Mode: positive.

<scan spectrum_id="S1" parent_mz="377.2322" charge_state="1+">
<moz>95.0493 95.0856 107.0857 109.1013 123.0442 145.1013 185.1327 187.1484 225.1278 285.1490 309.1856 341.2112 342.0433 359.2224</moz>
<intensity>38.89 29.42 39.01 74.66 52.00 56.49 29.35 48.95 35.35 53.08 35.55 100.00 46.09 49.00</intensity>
<ann>"C6H7O+" "C7H11+" "C8H11+" "C8H13+" "C7H7O2+" "C11H13+" "C14H17+" "C14H19+" "" "" "C21H25O2+ (loss of CH8O3)" "C22H29O3+ (loss of 2 H2O)" "" "C22H31O4+ (loss of H2O)"</ann>
</scan>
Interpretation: The ion is C22H33O5+. Estimated probability 1.00. tR 276 s.

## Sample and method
Organism: Alternaria
MS platform: Q Exactive
Extract: ethyl acetate
Method: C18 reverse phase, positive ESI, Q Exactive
Material: fungal culture extract
Time: 3 weeks
Dataset: Chemical and Genetic Fungal Diversity
